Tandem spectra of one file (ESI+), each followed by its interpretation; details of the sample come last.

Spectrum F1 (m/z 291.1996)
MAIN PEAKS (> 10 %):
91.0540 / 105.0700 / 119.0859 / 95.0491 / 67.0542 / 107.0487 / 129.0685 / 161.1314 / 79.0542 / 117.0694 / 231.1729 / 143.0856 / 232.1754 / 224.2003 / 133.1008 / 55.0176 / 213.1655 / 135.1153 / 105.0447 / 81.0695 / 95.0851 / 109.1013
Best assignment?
Ion formula C18H27O3+; adduct and structure open. Estimated probability 0.94. Retention 10.0 min.
Assigned peaks: m/z 55.0176 C3H3O+ | m/z 67.0542 C5H7+ | m/z 79.0542 C6H7+ | m/z 81.0695 C6H9+ | m/z 91.0540 C7H7+ | m/z 95.0491 C6H7O+ | m/z 95.0851 C7H11+ | m/z 105.0700 C8H9+ | m/z 107.0487 C7H7O+ | m/z 109.1013 C8H13+ | m/z 117.0694 C9H9+ | m/z 119.0859 C9H11+ | m/z 129.0685 C10H9+ | m/z 133.1008 C10H13+ | m/z 143.0856 C11H11+ | m/z 161.1314 C12H17+ | m/z 231.1729 C16H23O+

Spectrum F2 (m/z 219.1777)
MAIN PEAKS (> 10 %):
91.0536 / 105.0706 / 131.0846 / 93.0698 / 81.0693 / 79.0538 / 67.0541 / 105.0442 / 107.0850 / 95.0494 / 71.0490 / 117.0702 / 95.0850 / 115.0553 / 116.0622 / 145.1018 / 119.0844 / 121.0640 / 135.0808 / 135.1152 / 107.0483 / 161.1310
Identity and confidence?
Ion formula C15H23O+; adduct and structure open. Estimated probability 1.00. Retention 10.0 min.
Assigned peaks: m/z 67.0541 C5H7+ | m/z 71.0490 C4H7O+ | m/z 79.0538 C6H7+ | m/z 81.0693 C6H9+ | m/z 91.0536 C7H7+ | m/z 93.0698 C7H9+ | m/z 95.0494 C6H7O+ | m/z 95.0850 C7H11+ | m/z 105.0706 C8H9+ | m/z 107.0483 C7H7O+ | m/z 107.0850 C8H11+ | m/z 116.0622 C9H8+• | m/z 117.0702 C9H9+ | m/z 119.0844 C9H11+ | m/z 121.0640 C8H9O+ | m/z 131.0846 C10H11+ | m/z 135.0808 C9H11O+ | m/z 145.1018 C11H13+

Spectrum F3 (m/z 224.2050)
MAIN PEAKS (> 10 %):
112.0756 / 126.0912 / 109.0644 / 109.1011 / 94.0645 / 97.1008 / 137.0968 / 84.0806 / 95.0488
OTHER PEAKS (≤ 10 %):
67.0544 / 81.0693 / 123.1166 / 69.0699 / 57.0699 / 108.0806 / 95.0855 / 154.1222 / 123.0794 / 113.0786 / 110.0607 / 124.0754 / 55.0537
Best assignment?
C14H26NO+; most likely C14H25NO as [M+H]+. No structure assigned. Estimated probability 0.97. Retention 8.8 min.
Assigned peaks: m/z 55.0537 C4H7+ | m/z 57.0699 C4H9+ | m/z 67.0544 C5H7+ | m/z 69.0699 C5H9+ | m/z 81.0693 C6H9+ | m/z 84.0806 C5H10N+ | m/z 94.0645 C6H8N+ | m/z 95.0488 C6H7O+ | m/z 95.0855 C7H11+ | m/z 97.1008 C7H13+ | m/z 108.0806 C7H10N+ | m/z 109.0644 C7H9O+ | m/z 109.1011 C8H13+ | m/z 110.0607 C6H8NO+ | m/z 112.0756 C6H10NO+ | m/z 123.0794 C8H11O+ | m/z 123.1166 C9H15+ | m/z 124.0754 C7H10NO+ | m/z 126.0912 C7H12NO+ | m/z 137.0968 C9H13O+ | m/z 154.1222 C9H16NO+

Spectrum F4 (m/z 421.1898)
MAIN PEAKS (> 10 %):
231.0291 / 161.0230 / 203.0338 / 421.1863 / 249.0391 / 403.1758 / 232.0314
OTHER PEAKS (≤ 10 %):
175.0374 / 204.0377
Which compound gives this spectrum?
No confident match or formula. Retention 9.3 min.

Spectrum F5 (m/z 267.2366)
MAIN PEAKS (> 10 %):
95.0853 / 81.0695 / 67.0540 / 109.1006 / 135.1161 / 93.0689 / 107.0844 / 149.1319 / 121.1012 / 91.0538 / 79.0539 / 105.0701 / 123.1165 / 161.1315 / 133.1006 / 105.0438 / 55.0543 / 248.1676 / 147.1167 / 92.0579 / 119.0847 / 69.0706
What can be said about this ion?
Ion formula C17H31O2+; adduct and structure open. Estimated probability 1.00. Retention 8.4 min.
Assigned peaks: m/z 55.0543 C4H7+ | m/z 67.0540 C5H7+ | m/z 69.0706 C5H9+ | m/z 79.0539 C6H7+ | m/z 81.0695 C6H9+ | m/z 91.0538 C7H7+ | m/z 93.0689 C7H9+ | m/z 95.0853 C7H11+ | m/z 105.0701 C8H9+ | m/z 107.0844 C8H11+ | m/z 109.1006 C8H13+ | m/z 119.0847 C9H11+ | m/z 121.1012 C9H13+ | m/z 123.1165 C9H15+ | m/z 133.1006 C10H13+ | m/z 135.1161 C10H15+ | m/z 149.1319 C11H17+

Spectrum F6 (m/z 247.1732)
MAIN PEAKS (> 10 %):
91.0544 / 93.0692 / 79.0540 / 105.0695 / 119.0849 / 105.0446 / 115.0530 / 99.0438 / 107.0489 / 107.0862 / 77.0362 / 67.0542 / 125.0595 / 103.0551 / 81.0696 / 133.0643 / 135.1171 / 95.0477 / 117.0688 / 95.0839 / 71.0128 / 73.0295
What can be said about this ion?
Ion formula C16H23O2+; adduct and structure open. Estimated probability 0.98. Retention 9.8 min.
Assigned peaks: m/z 67.0542 C5H7+ | m/z 71.0128 C3H3O2+ | m/z 79.0540 C6H7+ | m/z 81.0696 C6H9+ | m/z 91.0544 C7H7+ | m/z 93.0692 C7H9+ | m/z 99.0438 C5H7O2+ | m/z 103.0551 C8H7+ | m/z 105.0695 C8H9+ | m/z 107.0489 C7H7O+ | m/z 107.0862 C8H11+ | m/z 115.0530 C9H7+ | m/z 117.0688 C9H9+ | m/z 119.0849 C9H11+ | m/z 125.0595 C7H9O2+ | m/z 133.0643 C9H9O+ | m/z 135.1171 C10H15+

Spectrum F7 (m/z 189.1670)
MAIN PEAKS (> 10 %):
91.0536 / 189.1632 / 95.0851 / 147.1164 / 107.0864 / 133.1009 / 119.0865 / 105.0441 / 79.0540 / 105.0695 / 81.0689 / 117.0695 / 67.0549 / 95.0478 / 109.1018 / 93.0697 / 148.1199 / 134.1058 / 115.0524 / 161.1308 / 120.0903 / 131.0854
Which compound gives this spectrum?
Ion formula C14H21+; adduct and structure open. Estimated probability 1.00. Retention 7.9 min.
Assigned peaks: m/z 67.0549 C5H7+ | m/z 79.0540 C6H7+ | m/z 81.0689 C6H9+ | m/z 91.0536 C7H7+ | m/z 93.0697 C7H9+ | m/z 95.0851 C7H11+ | m/z 105.0695 C8H9+ | m/z 107.0864 C8H11+ | m/z 109.1018 C8H13+ | m/z 117.0695 C9H9+ | m/z 131.0854 C10H11+ | m/z 133.1009 C10H13+ | m/z 147.1164 C11H15+ | m/z 189.1632 C14H21+ precursor

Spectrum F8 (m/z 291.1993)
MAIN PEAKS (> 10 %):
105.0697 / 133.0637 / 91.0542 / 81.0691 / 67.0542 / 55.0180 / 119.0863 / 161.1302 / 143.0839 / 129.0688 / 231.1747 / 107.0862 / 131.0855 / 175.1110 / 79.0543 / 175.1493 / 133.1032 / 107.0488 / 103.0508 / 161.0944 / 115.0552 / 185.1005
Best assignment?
Ion formula C18H27O3+; adduct and structure open. Estimated probability 0.95. Retention 8.6 min.
Assigned peaks: m/z 55.0180 C3H3O+ | m/z 67.0542 C5H7+ | m/z 79.0543 C6H7+ | m/z 81.0691 C6H9+ | m/z 91.0542 C7H7+ | m/z 105.0697 C8H9+ | m/z 107.0488 C7H7O+ | m/z 107.0862 C8H11+ | m/z 119.0863 C9H11+ | m/z 129.0688 C10H9+ | m/z 131.0855 C10H11+ | m/z 133.0637 C9H9O+ | m/z 175.1110 C12H15O+ | m/z 231.1747 C16H23O+

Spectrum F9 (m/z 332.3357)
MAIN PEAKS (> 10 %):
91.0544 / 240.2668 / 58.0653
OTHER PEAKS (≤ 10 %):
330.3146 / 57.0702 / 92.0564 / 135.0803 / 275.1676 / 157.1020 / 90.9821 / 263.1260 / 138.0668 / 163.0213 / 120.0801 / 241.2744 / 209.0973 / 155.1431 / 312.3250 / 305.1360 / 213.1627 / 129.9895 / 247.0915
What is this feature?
Benzyl-dimethyl-tetradecylammonium, CCCCCCCCCCCCCC[N+](C)(C)Cc1ccccc1 or a close isomer (C23H42N, [M]+). Class: Benzene and substituted derivatives. Estimated probability 0.93. Retention 12.1 min.
Assigned peaks: m/z 57.0702 C4H9+ | m/z 58.0653 C3H8N+ | m/z 91.0544 C7H7+ | m/z 120.0801 C8H10N+ | m/z 240.2668 C16H34N+
Structure candidates for C23H42N [M]+, most likely first: Benzyl-dimethyl-tetradecylammonium, CCCCCCCCCCCCCC[N+](C)(C)Cc1ccccc1 (93%) | none of these (7%)

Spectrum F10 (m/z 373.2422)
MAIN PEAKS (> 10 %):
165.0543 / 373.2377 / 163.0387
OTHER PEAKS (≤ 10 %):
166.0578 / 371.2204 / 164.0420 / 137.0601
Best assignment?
C23H33O4+; most likely C23H32O4 as [M+H]+. No structure assigned. Estimated probability 0.94. Retention 9.7 min.
Assigned peaks: m/z 163.0387 C9H7O3+ | m/z 165.0543 C9H9O3+ | m/z 373.2377 C23H33O4+ precursor
Structure candidates for C23H32O4 [M+H]+, most likely first: LL-Z1272.Episilon, CC(=CCc1c(O)cc(C)c(C=O)c1O)CCC1(C)C(C)CCC(=O)C1C (23%) | Cc1cc(O)c2c(c1C=O)OC1(C2)C(C)CCC2C(C)(C)C(O)CCC21C (17%) | CC1=C(Cc2c(O)cc(C)c(C=O)c2O)C2(C)CCC(O)C(C)(C)C2CC1 (5%) | none of these (55%)

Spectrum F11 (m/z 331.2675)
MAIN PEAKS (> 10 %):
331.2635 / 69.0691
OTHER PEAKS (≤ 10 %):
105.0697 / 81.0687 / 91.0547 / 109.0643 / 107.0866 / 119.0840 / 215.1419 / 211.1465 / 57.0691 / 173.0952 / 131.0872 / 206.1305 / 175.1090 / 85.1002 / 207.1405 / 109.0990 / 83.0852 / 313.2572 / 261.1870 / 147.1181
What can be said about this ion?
Ion formula C22H35O2+; adduct and structure open. Estimated probability 0.90. Retention 11.0 min.
Assigned peaks: m/z 57.0691 C4H9+ | m/z 69.0691 C5H9+ | m/z 81.0687 C6H9+ | m/z 83.0852 C6H11+ | m/z 85.1002 C6H13+ | m/z 91.0547 C7H7+ | m/z 105.0697 C8H9+ | m/z 109.0643 C7H9O+ | m/z 173.0952 C12H13O+ | m/z 206.1305 C13H18O2+• | m/z 215.1419 C15H19O+ | m/z 331.2635 C22H35O2+ precursor

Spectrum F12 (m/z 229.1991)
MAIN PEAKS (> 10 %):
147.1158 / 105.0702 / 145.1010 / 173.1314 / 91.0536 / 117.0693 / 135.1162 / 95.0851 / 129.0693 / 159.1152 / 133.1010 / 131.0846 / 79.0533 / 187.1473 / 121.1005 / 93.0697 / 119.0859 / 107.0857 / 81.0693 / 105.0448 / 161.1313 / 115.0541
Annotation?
Ion formula C17H25+; adduct and structure open. Estimated probability 0.98. Retention 8.0 min.
Assigned peaks: m/z 79.0533 C6H7+ | m/z 81.0693 C6H9+ | m/z 91.0536 C7H7+ | m/z 93.0697 C7H9+ | m/z 95.0851 C7H11+ | m/z 105.0702 C8H9+ | m/z 107.0857 C8H11+ | m/z 115.0541 C9H7+ | m/z 117.0693 C9H9+ | m/z 119.0859 C9H11+ | m/z 121.1005 C9H13+ | m/z 129.0693 C10H9+ | m/z 131.0846 C10H11+ | m/z 133.1010 C10H13+ | m/z 135.1162 C10H15+ | m/z 145.1010 C11H13+ | m/z 147.1158 C11H15+ | m/z 161.1313 C12H17+ | m/z 173.1314 C13H17+ | m/z 187.1473 C14H19+

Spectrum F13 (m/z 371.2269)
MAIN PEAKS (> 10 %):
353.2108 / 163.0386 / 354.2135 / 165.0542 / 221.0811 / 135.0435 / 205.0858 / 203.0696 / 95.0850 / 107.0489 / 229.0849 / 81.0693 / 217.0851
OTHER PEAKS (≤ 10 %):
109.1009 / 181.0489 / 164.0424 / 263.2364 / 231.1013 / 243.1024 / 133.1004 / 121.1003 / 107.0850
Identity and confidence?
Ion formula C23H31O4+; adduct and structure open. Estimated probability 1.00. Retention 10.2 min.
Assigned peaks: m/z 81.0693 C6H9+ | m/z 95.0850 C7H11+ | m/z 107.0489 C7H7O+ | m/z 107.0850 C8H11+ | m/z 109.1009 C8H13+ | m/z 121.1003 C9H13+ | m/z 133.1004 C10H13+ | m/z 135.0435 C8H7O2+ | m/z 163.0386 C9H7O3+ | m/z 165.0542 C9H9O3+ | m/z 181.0489 C9H9O4+ | m/z 203.0696 C12H11O3+ | m/z 205.0858 C12H13O3+ | m/z 217.0851 C13H13O3+ | m/z 221.0811 C12H13O4+ | m/z 229.0849 C14H13O3+ | m/z 231.1013 C14H15O3+ | m/z 243.1024 C15H15O3+ | m/z 353.2108 C23H29O3+
Structure candidates, most likely first: Daurichromenic acid, CC(C)=CCCC(C)=CCCC1(C)C=Cc2c(cc(C)c(C(=O)O)c2O)O1 as [M+H]+ (10%) | CC(C)=CCCC(C)=CCCC1(C)Oc2c(C=O)c(CO)cc(O)c2CC1O as [M+H-H2O]+ (10%) | none of these (80%)

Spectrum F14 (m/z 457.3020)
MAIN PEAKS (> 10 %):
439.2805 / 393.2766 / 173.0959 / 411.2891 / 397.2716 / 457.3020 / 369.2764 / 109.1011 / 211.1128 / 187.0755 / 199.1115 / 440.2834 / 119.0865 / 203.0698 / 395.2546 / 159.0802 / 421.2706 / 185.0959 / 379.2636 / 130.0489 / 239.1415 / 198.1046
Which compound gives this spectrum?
Ion formula C28H41O5+; adduct and structure open. Estimated probability 0.94. Retention 8.2 min.
Assigned peaks: m/z 109.1011 C8H13+ | m/z 159.0802 C11H11O+ | m/z 173.0959 C12H13O+ | m/z 185.0959 C13H13O+ | m/z 187.0755 C12H11O2+ | m/z 198.1046 C14H14O+• | m/z 199.1115 C14H15O+ | m/z 203.0698 C12H11O3+ | m/z 239.1415 C17H19O+ | m/z 369.2764 C25H37O2+ | m/z 379.2636 C26H35O2+ | m/z 393.2766 C27H37O2+ | m/z 395.2546 C26H35O3+ | m/z 397.2716 C26H37O3+ | m/z 411.2891 C27H39O3+ | m/z 421.2706 C28H37O3+ | m/z 439.2805 C28H39O4+

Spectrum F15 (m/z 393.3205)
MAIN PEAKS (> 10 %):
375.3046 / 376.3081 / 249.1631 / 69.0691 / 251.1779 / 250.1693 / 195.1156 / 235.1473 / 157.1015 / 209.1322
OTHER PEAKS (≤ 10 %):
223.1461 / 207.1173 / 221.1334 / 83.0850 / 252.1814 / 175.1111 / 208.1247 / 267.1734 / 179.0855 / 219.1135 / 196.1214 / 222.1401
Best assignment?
Ion formula C28H41O+; adduct and structure open. Estimated probability 0.97. Retention 10.6 min.
Assigned peaks: m/z 69.0691 C5H9+ | m/z 83.0850 C6H11+ | m/z 157.1015 C12H13+ | m/z 175.1111 C12H15O+ | m/z 179.0855 C14H11+ | m/z 195.1156 C15H15+ | m/z 207.1173 C16H15+ | m/z 209.1322 C16H17+ | m/z 221.1334 C17H17+ | m/z 223.1461 C17H19+ | m/z 235.1473 C18H19+ | m/z 249.1631 C19H21+ | m/z 251.1779 C19H23+ | m/z 267.1734 C19H23O+ | m/z 375.3046 C28H39+

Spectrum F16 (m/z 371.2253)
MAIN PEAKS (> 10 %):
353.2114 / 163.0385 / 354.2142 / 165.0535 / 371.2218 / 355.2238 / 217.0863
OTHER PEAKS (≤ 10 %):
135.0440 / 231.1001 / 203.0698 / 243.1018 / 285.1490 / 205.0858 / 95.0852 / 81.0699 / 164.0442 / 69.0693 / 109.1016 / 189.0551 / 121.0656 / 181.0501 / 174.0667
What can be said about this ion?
Ion formula C23H31O4+; adduct and structure open. Estimated probability 1.00. Retention 10.0 min.
Assigned peaks: m/z 69.0693 C5H9+ | m/z 81.0699 C6H9+ | m/z 95.0852 C7H11+ | m/z 109.1016 C8H13+ | m/z 121.0656 C8H9O+ | m/z 135.0440 C8H7O2+ | m/z 163.0385 C9H7O3+ | m/z 165.0535 C9H9O3+ | m/z 181.0501 C9H9O4+ | m/z 189.0551 C11H9O3+ | m/z 203.0698 C12H11O3+ | m/z 205.0858 C12H13O3+ | m/z 217.0863 C13H13O3+ | m/z 231.1001 C14H15O3+ | m/z 243.1018 C15H15O3+ | m/z 285.1490 C18H21O3+ | m/z 353.2114 C23H29O3+ | m/z 371.2218 C23H31O4+ precursor
Structure candidates, most likely first: Daurichromenic acid, CC(C)=CCCC(C)=CCCC1(C)C=Cc2c(cc(C)c(C(=O)O)c2O)O1 as [M+H]+ (10%) | CC(C)=CCCC(C)=CCCC1(C)Oc2c(C=O)c(CO)cc(O)c2CC1O as [M+H-H2O]+ (10%) | none of these (80%)

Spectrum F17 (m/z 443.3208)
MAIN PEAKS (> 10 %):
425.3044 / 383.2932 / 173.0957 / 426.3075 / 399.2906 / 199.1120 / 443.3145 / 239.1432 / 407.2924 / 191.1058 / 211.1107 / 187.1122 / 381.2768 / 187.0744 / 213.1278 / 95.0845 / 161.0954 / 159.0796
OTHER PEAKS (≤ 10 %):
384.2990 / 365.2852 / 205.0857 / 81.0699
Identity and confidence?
Ion formula C28H43O4+; adduct and structure open. Estimated probability 1.00. Retention 9.1 min.
Assigned peaks: m/z 81.0699 C6H9+ | m/z 95.0845 C7H11+ | m/z 159.0796 C11H11O+ | m/z 161.0954 C11H13O+ | m/z 173.0957 C12H13O+ | m/z 187.0744 C12H11O2+ | m/z 187.1122 C13H15O+ | m/z 191.1058 C12H15O2+ | m/z 199.1120 C14H15O+ | m/z 205.0857 C12H13O3+ | m/z 211.1107 C15H15O+ | m/z 213.1278 C15H17O+ | m/z 239.1432 C17H19O+ | m/z 365.2852 C26H37O+ | m/z 381.2768 C26H37O2+ | m/z 383.2932 C26H39O2+ | m/z 399.2906 C26H39O3+ | m/z 407.2924 C28H39O2+ | m/z 425.3044 C28H41O3+ | m/z 443.3145 C28H43O4+ precursor

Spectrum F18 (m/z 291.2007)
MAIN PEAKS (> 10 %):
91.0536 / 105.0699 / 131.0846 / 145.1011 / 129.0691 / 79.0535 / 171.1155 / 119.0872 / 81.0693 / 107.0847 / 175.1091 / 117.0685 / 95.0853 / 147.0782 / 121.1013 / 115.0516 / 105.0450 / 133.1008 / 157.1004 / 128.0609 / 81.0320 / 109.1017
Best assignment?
Ion formula C18H27O3+; adduct and structure open. Estimated probability 1.00. Retention 8.2 min.
Assigned peaks: m/z 79.0535 C6H7+ | m/z 81.0693 C6H9+ | m/z 91.0536 C7H7+ | m/z 95.0853 C7H11+ | m/z 105.0699 C8H9+ | m/z 107.0847 C8H11+ | m/z 109.1017 C8H13+ | m/z 117.0685 C9H9+ | m/z 121.1013 C9H13+ | m/z 128.0609 C10H8+• | m/z 129.0691 C10H9+ | m/z 131.0846 C10H11+ | m/z 133.1008 C10H13+ | m/z 145.1011 C11H13+ | m/z 157.1004 C12H13+ | m/z 171.1155 C13H15+

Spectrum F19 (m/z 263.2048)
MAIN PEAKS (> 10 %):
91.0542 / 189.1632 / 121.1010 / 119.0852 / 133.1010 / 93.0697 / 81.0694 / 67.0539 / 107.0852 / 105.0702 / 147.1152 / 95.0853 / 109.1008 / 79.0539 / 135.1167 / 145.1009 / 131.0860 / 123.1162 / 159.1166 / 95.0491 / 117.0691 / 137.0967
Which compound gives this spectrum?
Ion formula C17H27O2+; adduct and structure open. Estimated probability 1.00. Retention 8.2 min.
Assigned peaks: m/z 67.0539 C5H7+ | m/z 79.0539 C6H7+ | m/z 81.0694 C6H9+ | m/z 91.0542 C7H7+ | m/z 93.0697 C7H9+ | m/z 95.0491 C6H7O+ | m/z 95.0853 C7H11+ | m/z 105.0702 C8H9+ | m/z 107.0852 C8H11+ | m/z 109.1008 C8H13+ | m/z 117.0691 C9H9+ | m/z 119.0852 C9H11+ | m/z 121.1010 C9H13+ | m/z 123.1162 C9H15+ | m/z 131.0860 C10H11+ | m/z 133.1010 C10H13+ | m/z 135.1167 C10H15+ | m/z 137.0967 C9H13O+ | m/z 145.1009 C11H13+ | m/z 159.1166 C12H15+ | m/z 189.1632 C14H21+

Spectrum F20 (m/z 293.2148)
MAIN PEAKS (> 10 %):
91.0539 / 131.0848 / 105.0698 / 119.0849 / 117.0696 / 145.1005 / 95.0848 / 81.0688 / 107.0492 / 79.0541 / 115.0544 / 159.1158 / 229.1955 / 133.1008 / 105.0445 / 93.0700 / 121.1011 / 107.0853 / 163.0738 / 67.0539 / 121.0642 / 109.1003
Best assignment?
Ion formula C18H29O3+; adduct and structure open. Estimated probability 0.99. Retention 8.7 min.
Assigned peaks: m/z 67.0539 C5H7+ | m/z 79.0541 C6H7+ | m/z 81.0688 C6H9+ | m/z 91.0539 C7H7+ | m/z 93.0700 C7H9+ | m/z 95.0848 C7H11+ | m/z 105.0698 C8H9+ | m/z 107.0492 C7H7O+ | m/z 107.0853 C8H11+ | m/z 109.1003 C8H13+ | m/z 115.0544 C9H7+ | m/z 117.0696 C9H9+ | m/z 119.0849 C9H11+ | m/z 121.0642 C8H9O+ | m/z 121.1011 C9H13+ | m/z 131.0848 C10H11+ | m/z 133.1008 C10H13+ | m/z 145.1005 C11H13+ | m/z 159.1158 C12H15+ | m/z 229.1955 C17H25+

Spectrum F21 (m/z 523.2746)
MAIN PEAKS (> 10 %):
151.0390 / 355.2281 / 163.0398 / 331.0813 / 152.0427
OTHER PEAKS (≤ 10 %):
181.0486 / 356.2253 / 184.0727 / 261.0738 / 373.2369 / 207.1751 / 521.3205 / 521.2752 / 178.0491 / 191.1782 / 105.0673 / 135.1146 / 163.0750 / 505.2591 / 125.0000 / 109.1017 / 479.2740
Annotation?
Not annotated. Retention 9.6 min.

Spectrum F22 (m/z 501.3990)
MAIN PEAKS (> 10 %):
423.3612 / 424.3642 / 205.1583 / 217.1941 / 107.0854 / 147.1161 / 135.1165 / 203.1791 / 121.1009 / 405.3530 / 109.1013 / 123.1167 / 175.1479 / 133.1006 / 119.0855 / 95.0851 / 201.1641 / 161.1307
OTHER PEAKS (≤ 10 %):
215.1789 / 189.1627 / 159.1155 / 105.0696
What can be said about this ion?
Ion formula C32H53O4+; adduct and structure open. Estimated probability 1.00. Retention 10.7 min.
Assigned peaks: m/z 95.0851 C7H11+ | m/z 105.0696 C8H9+ | m/z 107.0854 C8H11+ | m/z 109.1013 C8H13+ | m/z 119.0855 C9H11+ | m/z 121.1009 C9H13+ | m/z 123.1167 C9H15+ | m/z 133.1006 C10H13+ | m/z 135.1165 C10H15+ | m/z 147.1161 C11H15+ | m/z 159.1155 C12H15+ | m/z 175.1479 C13H19+ | m/z 189.1627 C14H21+ | m/z 201.1641 C15H21+ | m/z 203.1791 C15H23+ | m/z 205.1583 C14H21O+ | m/z 215.1789 C16H23+ | m/z 217.1941 C16H25+ | m/z 405.3530 C30H45+ | m/z 423.3612 C30H47O+

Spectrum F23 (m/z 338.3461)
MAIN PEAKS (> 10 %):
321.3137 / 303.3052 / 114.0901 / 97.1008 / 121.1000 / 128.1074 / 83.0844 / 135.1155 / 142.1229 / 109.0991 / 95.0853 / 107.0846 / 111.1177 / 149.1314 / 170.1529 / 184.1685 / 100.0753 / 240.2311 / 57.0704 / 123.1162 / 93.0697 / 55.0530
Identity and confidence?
C22H44NO+; most likely C22H43NO as [M+H]+. No structure assigned. Class: Fatty Acyls. Estimated probability 0.96. Retention 10.7 min.
Assigned peaks: m/z 55.0530 C4H7+ | m/z 57.0704 C4H9+ | m/z 83.0844 C6H11+ | m/z 93.0697 C7H9+ | m/z 95.0853 C7H11+ | m/z 97.1008 C7H13+ | m/z 100.0753 C5H10NO+ | m/z 107.0846 C8H11+ | m/z 111.1177 C8H15+ | m/z 114.0901 C6H12NO+ | m/z 121.1000 C9H13+ | m/z 123.1162 C9H15+ | m/z 128.1074 C7H14NO+ | m/z 135.1155 C10H15+ | m/z 142.1229 C8H16NO+ | m/z 149.1314 C11H17+ | m/z 170.1529 C10H20NO+ | m/z 184.1685 C11H22NO+ | m/z 240.2311 C15H30NO+ | m/z 303.3052 C22H39+ | m/z 321.3137 C22H41O+

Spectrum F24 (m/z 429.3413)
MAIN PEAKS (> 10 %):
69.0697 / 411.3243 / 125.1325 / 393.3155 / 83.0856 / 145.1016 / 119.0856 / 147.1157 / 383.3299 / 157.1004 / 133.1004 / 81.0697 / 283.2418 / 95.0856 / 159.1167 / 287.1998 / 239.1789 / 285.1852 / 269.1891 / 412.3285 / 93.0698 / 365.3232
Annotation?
Ion formula C28H45O3+; adduct and structure open. Estimated probability 1.00. Retention 10.9 min.
Assigned peaks: m/z 69.0697 C5H9+ | m/z 81.0697 C6H9+ | m/z 83.0856 C6H11+ | m/z 93.0698 C7H9+ | m/z 95.0856 C7H11+ | m/z 119.0856 C9H11+ | m/z 125.1325 C9H17+ | m/z 133.1004 C10H13+ | m/z 145.1016 C11H13+ | m/z 147.1157 C11H15+ | m/z 157.1004 C12H13+ | m/z 159.1167 C12H15+ | m/z 239.1789 C18H23+ | m/z 269.1891 C19H25O+ | m/z 283.2418 C21H31+ | m/z 285.1852 C19H25O2+ | m/z 287.1998 C19H27O2+ | m/z 383.3299 C27H43O+ | m/z 393.3155 C28H41O+ | m/z 411.3243 C28H43O2+
Structure candidates for C28H44O3 [M+H]+, most likely first: Ergosterol peroxide, CC(C)C(C)C=CC(C)C1CCC2C1(C)CCC1C23C=CC2(CC(O)CCC12C)OO3 (6%) | 3beta,5alpha-dihydroxyergosta-7,22-dien-6-one, CC(C)C(C)C=CC(C)C1CCC2C3=CC(=O)C4(O)CC(O)CCC4(C)C3CCC21C (5%) | none of these (89%)

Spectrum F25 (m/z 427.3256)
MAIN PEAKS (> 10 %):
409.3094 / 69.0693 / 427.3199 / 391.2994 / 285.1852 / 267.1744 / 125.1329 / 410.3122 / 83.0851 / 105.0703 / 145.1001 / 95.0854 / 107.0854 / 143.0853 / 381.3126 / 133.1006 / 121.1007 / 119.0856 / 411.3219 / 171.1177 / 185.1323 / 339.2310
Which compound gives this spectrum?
Ion formula C28H43O3+; adduct and structure open. Estimated probability 0.99. Retention 11.1 min.
Assigned peaks: m/z 69.0693 C5H9+ | m/z 83.0851 C6H11+ | m/z 95.0854 C7H11+ | m/z 105.0703 C8H9+ | m/z 107.0854 C8H11+ | m/z 119.0856 C9H11+ | m/z 121.1007 C9H13+ | m/z 125.1329 C9H17+ | m/z 133.1006 C10H13+ | m/z 143.0853 C11H11+ | m/z 145.1001 C11H13+ | m/z 185.1323 C14H17+ | m/z 267.1744 C19H23O+ | m/z 285.1852 C19H25O2+ | m/z 339.2310 C23H31O2+ | m/z 381.3126 C27H41O+ | m/z 391.2994 C28H39O+ | m/z 409.3094 C28H41O2+ | m/z 427.3199 C28H43O3+ precursor
Structure candidates, most likely first: CC(C)C(C)C=CC(C)C1CCC2=C3C(=O)C4OC45CC(O)CCC5(C)C3CCC21C as [M+H]+ (4%) | 3beta,5alpha,9alpha-trihydroxyergosta-7,22-dien-6-one, CC(C)C(C)C=CC(C)C1CCC2C3=CC(=O)C4(O)CC(O)CCC4(C)C3(O)CCC21C as [M+H-H2O]+ (3%) | 5,8-Epidioxyergosta-6,9(11),22-trien-3-ol, CC(C)C(C)C=CC(C)C1CCC2C34C=CC5(CC(O)CCC5(C)C3=CCC12C)OO4 as [M+H]+ (3%) | none of these (90%)

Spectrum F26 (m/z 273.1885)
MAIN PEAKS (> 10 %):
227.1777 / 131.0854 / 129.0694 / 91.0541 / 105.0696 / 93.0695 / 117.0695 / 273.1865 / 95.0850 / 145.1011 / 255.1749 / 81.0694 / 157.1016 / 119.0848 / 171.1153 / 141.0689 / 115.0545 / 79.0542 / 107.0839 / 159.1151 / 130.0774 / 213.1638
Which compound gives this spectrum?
Ion formula C18H25O2+; adduct and structure open. Estimated probability 0.99. Retention 8.0 min.
Assigned peaks: m/z 79.0542 C6H7+ | m/z 81.0694 C6H9+ | m/z 91.0541 C7H7+ | m/z 93.0695 C7H9+ | m/z 95.0850 C7H11+ | m/z 105.0696 C8H9+ | m/z 115.0545 C9H7+ | m/z 117.0695 C9H9+ | m/z 119.0848 C9H11+ | m/z 129.0694 C10H9+ | m/z 130.0774 C10H10+• | m/z 131.0854 C10H11+ | m/z 141.0689 C11H9+ | m/z 145.1011 C11H13+ | m/z 157.1016 C12H13+ | m/z 171.1153 C13H15+ | m/z 213.1638 C16H21+ | m/z 227.1777 C17H23+ | m/z 255.1749 C18H23O+ | m/z 273.1865 C18H25O2+ precursor

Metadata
Species: Stachybotrys
Instrument: Xevo G2 Q-Tof
Study design: Saprobic Stachybotrys fungi isolated from semi-arid regions of Brazil were cultured with different additives, likely to induce spirolactam/spirolactone metabolites. Each treatment has a matching blank (medium) sample.
Project: Stachybotrys at
MassIVE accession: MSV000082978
